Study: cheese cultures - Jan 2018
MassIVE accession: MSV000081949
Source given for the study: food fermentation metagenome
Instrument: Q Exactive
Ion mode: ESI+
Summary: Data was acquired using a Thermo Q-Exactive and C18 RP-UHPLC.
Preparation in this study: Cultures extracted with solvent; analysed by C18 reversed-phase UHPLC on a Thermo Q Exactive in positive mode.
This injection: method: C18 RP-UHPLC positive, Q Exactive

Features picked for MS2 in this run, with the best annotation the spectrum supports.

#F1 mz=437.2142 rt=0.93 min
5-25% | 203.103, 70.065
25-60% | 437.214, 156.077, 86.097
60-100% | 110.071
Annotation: The ion is C19H29N6O6+.
Annotated peaks: 437.214 C19H29N6O6+ (precursor); 203.103 C8H15N2O4+; 156.077 C6H10N3O2+; 110.071 C5H8N3+; 86.097 C5H12N+; 70.065 C4H8N+

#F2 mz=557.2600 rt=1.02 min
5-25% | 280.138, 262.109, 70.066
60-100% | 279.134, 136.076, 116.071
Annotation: The ion is C28H37N4O8+. Class: Carboxylic acids and derivatives.
Annotated peaks: 279.134 C14H19N2O4+; 136.076 C8H10NO+; 116.071 C5H10NO2+; 70.066 C4H8N+

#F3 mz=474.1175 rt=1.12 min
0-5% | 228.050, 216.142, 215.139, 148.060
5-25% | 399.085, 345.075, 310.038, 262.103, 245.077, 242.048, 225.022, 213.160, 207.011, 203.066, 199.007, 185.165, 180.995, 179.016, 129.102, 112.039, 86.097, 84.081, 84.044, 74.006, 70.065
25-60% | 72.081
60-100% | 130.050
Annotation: Ion C18H24N3O10S+, likely [M+H]+ of C18H23N3O10S; structure open.
Annotated peaks: 399.085 C16H19N2O8S+ (C2H5NO2 lost); 345.075 C13H17N2O7S+; 310.038 C13H12NO6S+; 262.103 C9H16N3O6+; 245.077 C9H13N2O6+; 242.048 C10H12NO4S+; 228.050 C9H10NO6+; 225.022 C10H9O4S+; 215.139 C10H19N2O3+; 207.011 C10H7O3S+; 203.066 C7H11N2O5+; 199.007 C8H7O4S+; 180.995 C8H5O3S+; 179.016 C9H7O2S+; 148.060 C5H10NO4+; 130.050 C5H8NO3+; 129.102 C6H13N2O+; 112.039 C5H6NO2+; 86.097 C5H12N+; 84.081 C5H10N+; 84.044 C4H6NO+; 74.006 C2H4NS+; 72.081 C4H10N+; 70.065 C4H8N+
Candidates for C18H23N3O10S [M+H]+, with the chance of each: NC(CCC(=O)NC(CSc1cc(CC(=O)O)cc(O)c1O)C(=O)NCC(=O)O)C(=O)O (in silico): 12%; NC(CCC(=O)NC(CSc1cc(C(O)C(=O)O)ccc1O)C(=O)NCC(=O)O)C(=O)O (in silico): 5%; not listed: 83%

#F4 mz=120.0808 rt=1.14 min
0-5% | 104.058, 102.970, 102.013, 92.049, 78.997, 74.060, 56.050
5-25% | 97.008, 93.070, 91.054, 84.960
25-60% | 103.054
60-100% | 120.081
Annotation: The ion is C8H10N+.
Annotated peaks: 120.081 C8H10N+ (precursor); 103.054 C8H7+ (NH3 lost); 93.070 C7H9+ (HCN lost); 92.049 C6H6N+ (C2H4 lost); 91.054 C7H7+ (CH3N lost); 56.050 C3H6N+ (C5H4 lost)

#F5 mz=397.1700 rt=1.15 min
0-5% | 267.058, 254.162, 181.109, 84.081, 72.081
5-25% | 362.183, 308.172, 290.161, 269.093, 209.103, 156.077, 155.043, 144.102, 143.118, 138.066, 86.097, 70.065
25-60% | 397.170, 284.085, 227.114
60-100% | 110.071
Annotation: Ion C15H26N4NaO7+, likely [M+Na]+ of C15H26N4O7; structure open. Another ion of the same compound would help confirm this.
Annotated peaks: 397.170 C15H26N4NaO7+ (precursor); 308.172 C13H26NO7+ (C2N3Na lost); 290.161 C13H24NO6+; 284.085 C9H15N3NaO6+; 267.058 C9H12N2NaO6+; 254.162 C14H21N3Na+; 227.114 C9H15N4O3+; 209.103 C9H13N4O2+; 181.109 C8H13N4O+; 156.077 C6H10N3O2+; 155.043 C4H8N2NaO3+; 144.102 C7H14NO2+; 143.118 C7H15N2O+; 138.066 C6H8N3O+; 110.071 C5H8N3+; 86.097 C5H12N+; 84.081 C5H10N+; 72.081 C4H10N+; 70.065 C4H8N+

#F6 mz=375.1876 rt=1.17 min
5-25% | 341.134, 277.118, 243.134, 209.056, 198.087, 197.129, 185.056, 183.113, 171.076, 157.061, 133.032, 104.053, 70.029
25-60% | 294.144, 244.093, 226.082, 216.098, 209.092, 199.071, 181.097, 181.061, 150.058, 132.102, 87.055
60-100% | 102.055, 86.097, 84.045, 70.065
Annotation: Ion C15H27N4O7+, likely [M+H]+ of C15H26N4O7; structure open.
Annotated peaks: 294.144 C14H20N3O4+ (CH7NO3 lost); 277.118 C14H17N2O4+ (CH10N2O3 lost); 244.093 C9H14N3O5+; 243.134 C11H19N2O4+; 226.082 C9H12N3O4+; 216.098 C8H14N3O4+; 209.092 C10H13N2O3+; 199.071 C8H11N2O4+; 198.087 C8H12N3O3+; 197.129 C10H17N2O2+; 185.056 C7H9N2O4+; 183.113 C9H15N2O2+; 181.097 C9H13N2O2+; 181.061 C8H9N2O3+; 171.076 C7H11N2O3+; 157.061 C6H9N2O3+; 132.102 C6H14NO2+; 102.055 C4H8NO2+; 87.055 C3H7N2O+; 86.097 C5H12N+; 84.045 C4H6NO+; 70.065 C4H8N+; 70.029 C3H4NO+
Candidates for C15H26N4O7 [M+H]+, with the chance of each: Asn-Glu-Ile, CCC(C)C(NC(=O)C(CCC(=O)O)NC(=O)C(N)CC(N)=O)C(=O)O: 9%; Asn-Glu-Leu, CC(C)CC(NC(=O)C(CCC(=O)O)NC(=O)C(N)CC(N)=O)C(=O)O: 6%; not listed: 85%

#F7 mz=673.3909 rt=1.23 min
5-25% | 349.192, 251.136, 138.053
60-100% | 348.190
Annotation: The ion is C32H54N6NaO8+.
Annotated peaks: 348.190 C16H27N3NaO4+; 138.053 C5H9NNaO2+

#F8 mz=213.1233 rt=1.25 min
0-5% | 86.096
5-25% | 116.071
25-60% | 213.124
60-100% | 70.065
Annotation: Ion C10H17N2O3+, likely [M+H]+ of C10H16N2O3; structure open.
Annotated peaks: 213.124 C10H17N2O3+ (precursor); 116.071 C5H10NO2+ (C5H7NO lost); 86.096 C5H12N+; 70.065 C4H8N+
Candidates for C10H16N2O3 [M+H]+, with the chance of each: Pro-Pro, O=C(O)C1CCCN1C(=O)C1CCCN1: 60%; not listed: 40%

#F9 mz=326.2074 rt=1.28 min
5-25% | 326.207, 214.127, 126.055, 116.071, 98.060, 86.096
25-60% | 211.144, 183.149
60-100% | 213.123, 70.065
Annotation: The ion is C16H28N3O4+.
Annotated peaks: 326.207 C16H28N3O4+ (precursor); 213.123 C10H17N2O3+; 211.144 C11H19N2O2+; 183.149 C10H19N2O+; 126.055 C6H8NO2+; 116.071 C5H10NO2+; 98.060 C5H8NO+; 86.096 C5H12N+; 70.065 C4H8N+

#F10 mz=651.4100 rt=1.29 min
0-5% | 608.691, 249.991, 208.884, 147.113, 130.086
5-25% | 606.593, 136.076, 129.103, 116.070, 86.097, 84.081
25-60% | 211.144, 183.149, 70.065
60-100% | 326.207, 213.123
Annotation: The ion is C32H55N6O8+. Class: Polypeptides.
Annotated peaks: 326.207 C16H28N3O4+; 213.123 C10H17N2O3+; 211.144 C11H19N2O2+; 183.149 C10H19N2O+; 147.113 C6H15N2O2+; 136.076 C8H10NO+; 130.086 C6H12NO2+; 129.103 C6H13N2O+; 116.070 C5H10NO2+; 86.097 C5H12N+; 84.081 C5H10N+; 70.065 C4H8N+

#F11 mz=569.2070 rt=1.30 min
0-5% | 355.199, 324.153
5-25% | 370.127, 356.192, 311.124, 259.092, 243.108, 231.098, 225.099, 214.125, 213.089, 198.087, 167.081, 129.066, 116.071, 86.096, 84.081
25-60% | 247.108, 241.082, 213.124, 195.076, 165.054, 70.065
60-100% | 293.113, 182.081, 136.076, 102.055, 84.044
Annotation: Ion C24H33N4O12+, likely [M+H]+ of C24H32N4O12; structure open.
Annotated peaks: 311.124 C14H19N2O6+; 293.113 C14H17N2O5+; 259.092 C10H15N2O6+; 247.108 C13H15N2O3+; 241.082 C10H13N2O5+; 231.098 C9H15N2O5+; 213.124 C10H17N2O3+; 213.089 C12H11N3O+•; 198.087 C8H12N3O3+; 195.076 C9H11N2O3+; 182.081 C9H12NO3+; 167.081 C8H11N2O2+; 165.054 C9H9O3+; 136.076 C8H10NO+; 129.066 C5H9N2O2+; 116.071 C5H10NO2+; 102.055 C4H8NO2+; 86.096 C5H12N+; 84.081 C5H10N+; 84.044 C4H6NO+; 70.065 C4H8N+
Candidates for C24H32N4O12 [M+H]+, with the chance of each: NC(CCC(=O)O)C(=O)NC(CCC(=O)O)C(=O)NC(CCC(=O)O)C(=O)NC(Cc1ccc(O)cc1)C(=O)O (in silico): 15%; not listed: 85%

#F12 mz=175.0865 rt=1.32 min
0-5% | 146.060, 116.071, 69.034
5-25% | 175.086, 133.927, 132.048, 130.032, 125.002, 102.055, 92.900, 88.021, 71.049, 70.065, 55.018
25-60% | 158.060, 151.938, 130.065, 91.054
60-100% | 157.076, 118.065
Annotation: Ion C10H11N2O+, likely [M+H]+ of C10H10N2O; structure open.
Annotated peaks: 175.086 C10H11N2O+ (precursor); 158.060 C10H8NO+ (NH3 lost); 157.076 C10H9N2+ (H2O lost); 146.060 C9H8NO+ (CH3N lost); 130.065 C9H8N+ (CH3NO lost); 118.065 C8H8N+ (C2H3NO lost); 91.054 C7H7+ (C3H4N2O lost); 71.049 C4H7O+; 70.065 C4H8N+; 69.034 C4H5O+; 55.018 C3H3O+
Candidates for C10H10N2O [M+H]+, with the chance of each: 2-amino-1-(1H-indol-3-yl)ethanone, NCC(=O)c1c[nH]c2ccccc12: 33%; not listed: 67%
